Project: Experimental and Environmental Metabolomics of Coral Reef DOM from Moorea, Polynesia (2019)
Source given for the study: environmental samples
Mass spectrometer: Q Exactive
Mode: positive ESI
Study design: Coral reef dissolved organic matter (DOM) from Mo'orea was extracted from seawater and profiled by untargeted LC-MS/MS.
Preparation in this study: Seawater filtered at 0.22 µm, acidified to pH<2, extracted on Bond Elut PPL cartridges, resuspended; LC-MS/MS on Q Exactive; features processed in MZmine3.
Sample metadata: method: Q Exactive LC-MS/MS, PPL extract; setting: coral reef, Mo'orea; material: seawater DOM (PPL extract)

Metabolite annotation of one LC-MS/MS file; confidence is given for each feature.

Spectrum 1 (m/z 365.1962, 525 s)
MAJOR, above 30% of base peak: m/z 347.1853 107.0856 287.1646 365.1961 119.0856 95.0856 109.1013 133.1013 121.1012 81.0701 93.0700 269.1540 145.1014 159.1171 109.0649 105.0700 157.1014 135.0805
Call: The ion is C20H29O6+.
Annotated peaks: m/z 365.1961 C20H29O6+ (precursor) | m/z 347.1853 C20H27O5+ (loss of H2O) | m/z 287.1646 C18H23O3+ (loss of C2H6O3) | m/z 269.1540 C18H21O2+ (loss of C2H8O4) | m/z 159.1171 C12H15+ | m/z 157.1014 C12H13+ | m/z 145.1014 C11H13+ | m/z 135.0805 C9H11O+ | m/z 133.1013 C10H13+ | m/z 121.1012 C9H13+ | m/z 119.0856 C9H11+ | m/z 109.1013 C8H13+ | m/z 109.0649 C7H9O+ | m/z 107.0856 C8H11+ | m/z 105.0700 C8H9+ | m/z 95.0856 C7H11+ | m/z 93.0700 C7H9+ | m/z 81.0701 C6H9+

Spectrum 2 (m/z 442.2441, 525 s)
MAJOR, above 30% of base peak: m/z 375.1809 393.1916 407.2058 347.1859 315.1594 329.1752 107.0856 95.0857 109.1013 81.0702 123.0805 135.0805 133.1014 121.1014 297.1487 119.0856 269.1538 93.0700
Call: C22H36NO8+; most likely C22H32O8 as [M+NH4]+. No structure assigned.
Annotated peaks: m/z 407.2058 C22H31O7+ (loss of H2O + NH3) | m/z 393.1916 C21H29O7+ (loss of CH7NO) | m/z 375.1809 C21H27O6+ (loss of CH9NO2) | m/z 347.1859 C20H27O5+ (loss of C2H9NO3) | m/z 329.1752 C20H25O4+ (loss of C2H11NO4) | m/z 315.1594 C19H23O4+ (loss of C3H13NO4) | m/z 297.1487 C19H21O3+ (loss of C3H15NO5) | m/z 135.0805 C9H11O+ | m/z 133.1014 C10H13+ | m/z 123.0805 C8H11O+ | m/z 121.1014 C9H13+ | m/z 119.0856 C9H11+ | m/z 109.1013 C8H13+ | m/z 107.0856 C8H11+ | m/z 95.0857 C7H11+ | m/z 93.0700 C7H9+ | m/z 81.0702 C6H9+

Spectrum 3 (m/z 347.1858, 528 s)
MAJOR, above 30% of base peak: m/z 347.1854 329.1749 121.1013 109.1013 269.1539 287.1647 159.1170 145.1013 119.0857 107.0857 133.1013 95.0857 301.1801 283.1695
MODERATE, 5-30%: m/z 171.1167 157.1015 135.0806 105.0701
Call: The ion is C20H27O5+.
Annotated peaks: m/z 347.1854 C20H27O5+ (precursor) | m/z 329.1749 C20H25O4+ (loss of H2O) | m/z 301.1801 C19H25O3+ (loss of CH2O2) | m/z 287.1647 C18H23O3+ (loss of C2H4O2) | m/z 283.1695 C19H23O2+ (loss of CH2O2 + H2O) | m/z 269.1539 C18H21O2+ (loss of C2H6O3) | m/z 171.1167 C13H15+ (loss of C7H12O5) | m/z 159.1170 C12H15+ (loss of C8H12O5) | m/z 157.1015 C12H13+ (loss of C8H14O5) | m/z 145.1013 C11H13+ | m/z 135.0806 C9H11O+ | m/z 133.1013 C10H13+ | m/z 121.1013 C9H13+ | m/z 119.0857 C9H11+ | m/z 109.1013 C8H13+ | m/z 107.0857 C8H11+ | m/z 105.0701 C8H9+ | m/z 95.0857 C7H11+

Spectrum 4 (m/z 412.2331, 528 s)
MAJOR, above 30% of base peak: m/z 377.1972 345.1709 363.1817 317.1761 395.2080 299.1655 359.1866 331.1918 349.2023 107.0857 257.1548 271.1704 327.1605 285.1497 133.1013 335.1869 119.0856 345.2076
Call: C21H34NO7+; most likely C21H30O7 as [M+NH4]+. No structure assigned.
Annotated peaks: m/z 395.2080 C21H31O7+ (loss of NH3) | m/z 377.1972 C21H29O6+ (loss of H2O + NH3) | m/z 363.1817 C20H27O6+ (loss of CH7NO) | m/z 359.1866 C21H27O5+ (loss of 2 H2O + NH3) | m/z 349.2023 C20H29O5+ (loss of CH5NO2) | m/z 345.1709 C20H25O5+ (loss of CH9NO2) | m/z 331.1918 C20H27O4+ (loss of CH7NO3) | m/z 327.1605 C20H23O4+ (loss of CH11NO3) | m/z 317.1761 C19H25O4+ (loss of C2H9NO3) | m/z 299.1655 C19H23O3+ (loss of C2H11NO4) | m/z 285.1497 C18H21O3+ (loss of C3H13NO4) | m/z 271.1704 C18H23O2+ (loss of C3H11NO5) | m/z 133.1013 C10H13+ | m/z 119.0856 C9H11+ | m/z 107.0857 C8H11+

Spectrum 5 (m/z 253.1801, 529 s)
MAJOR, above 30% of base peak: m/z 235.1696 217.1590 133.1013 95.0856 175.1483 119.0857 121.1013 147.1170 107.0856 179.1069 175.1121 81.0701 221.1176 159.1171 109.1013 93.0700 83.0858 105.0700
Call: C15H25O3+; most likely C15H24O3 as [M+H]+. No structure assigned.
Annotated peaks: m/z 235.1696 C15H23O2+ (loss of H2O) | m/z 217.1590 C15H21O+ (loss of 2 H2O) | m/z 179.1069 C11H15O2+ (loss of C4H10O) | m/z 175.1483 C13H19+ (loss of C2H6O3) | m/z 175.1121 C12H15O+ (loss of C3H10O2) | m/z 159.1171 C12H15+ (loss of C3H10O3) | m/z 147.1170 C11H15+ (loss of C4H10O3) | m/z 133.1013 C10H13+ (loss of C5H12O3) | m/z 121.1013 C9H13+ (loss of C6H12O3) | m/z 119.0857 C9H11+ (loss of C6H14O3) | m/z 109.1013 C8H13+ (loss of C7H12O3) | m/z 107.0856 C8H11+ (loss of C7H14O3) | m/z 105.0700 C8H9+ (loss of C7H16O3) | m/z 95.0856 C7H11+ (loss of C8H14O3) | m/z 93.0700 C7H9+ (loss of C8H16O3) | m/z 83.0858 C6H11+ (loss of C9H14O3) | m/z 81.0701 C6H9+ (loss of C9H16O3)

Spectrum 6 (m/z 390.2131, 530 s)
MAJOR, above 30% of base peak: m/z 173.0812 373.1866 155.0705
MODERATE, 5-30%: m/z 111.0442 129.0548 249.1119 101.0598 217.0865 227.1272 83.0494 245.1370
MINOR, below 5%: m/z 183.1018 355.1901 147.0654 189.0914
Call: C18H32NO8+; most likely C18H28O8 as [M+NH4]+. No structure assigned.
Annotated peaks: m/z 373.1866 C18H29O8+ (loss of NH3) | m/z 227.1272 C12H19O4+ (loss of C6H13NO4) | m/z 189.0914 C12H13O2+ | m/z 183.1018 C10H15O3+ | m/z 173.0812 C8H13O4+ | m/z 155.0705 C8H11O3+ | m/z 147.0654 C6H11O4+ | m/z 129.0548 C6H9O3+ | m/z 111.0442 C6H7O2+ | m/z 101.0598 C5H9O2+ | m/z 83.0494 C5H7O+
Candidates for C18H28O8 [M+NH4]+, with the chance of each: O=C1CCCCC(=O)OCCOC(=O)CCCCC(=O)OCCCCO1 (in silico) 0.11 | none of these 0.89

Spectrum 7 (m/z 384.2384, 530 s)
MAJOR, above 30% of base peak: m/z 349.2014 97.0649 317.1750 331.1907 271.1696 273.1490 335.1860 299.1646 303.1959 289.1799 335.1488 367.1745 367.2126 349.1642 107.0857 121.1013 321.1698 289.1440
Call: C20H34NO6+; most likely C20H30O6 as [M+NH4]+. No structure assigned.
Annotated peaks: m/z 367.2126 C20H31O6+ (loss of NH3) | m/z 349.2014 C20H29O5+ (loss of H2O + NH3) | m/z 335.1860 C19H27O5+ (loss of CH7NO) | m/z 331.1907 C20H27O4+ (loss of 2 H2O + NH3) | m/z 321.1698 C18H25O5+ (loss of C2H9NO) | m/z 317.1750 C19H25O4+ (loss of CH9NO2) | m/z 303.1959 C19H27O3+ (loss of CH7NO3) | m/z 299.1646 C19H23O3+ (loss of CH11NO3) | m/z 289.1799 C18H25O3+ (loss of C2H9NO3) | m/z 289.1440 C17H21O4+ (loss of C3H13NO2) | m/z 273.1490 C17H21O3+ (loss of C3H13NO3) | m/z 271.1696 C18H23O2+ (loss of C2H11NO4) | m/z 121.1013 C9H13+ | m/z 107.0857 C8H11+ | m/z 97.0649 C6H9O+

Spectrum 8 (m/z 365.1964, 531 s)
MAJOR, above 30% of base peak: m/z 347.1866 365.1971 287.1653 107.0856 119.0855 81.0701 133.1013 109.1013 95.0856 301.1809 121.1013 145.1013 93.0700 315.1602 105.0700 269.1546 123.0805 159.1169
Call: The ion is C20H29O6+.
Annotated peaks: m/z 365.1971 C20H29O6+ (precursor) | m/z 347.1866 C20H27O5+ (loss of H2O) | m/z 315.1602 C19H23O4+ (loss of CH6O2) | m/z 301.1809 C19H25O3+ (loss of CH2O2 + H2O) | m/z 287.1653 C18H23O3+ (loss of C2H6O3) | m/z 269.1546 C18H21O2+ (loss of C2H8O4) | m/z 159.1169 C12H15+ | m/z 145.1013 C11H13+ | m/z 133.1013 C10H13+ | m/z 123.0805 C8H11O+ | m/z 121.1013 C9H13+ | m/z 119.0855 C9H11+ | m/z 109.1013 C8H13+ | m/z 107.0856 C8H11+ | m/z 105.0700 C8H9+ | m/z 95.0856 C7H11+ | m/z 93.0700 C7H9+ | m/z 81.0701 C6H9+
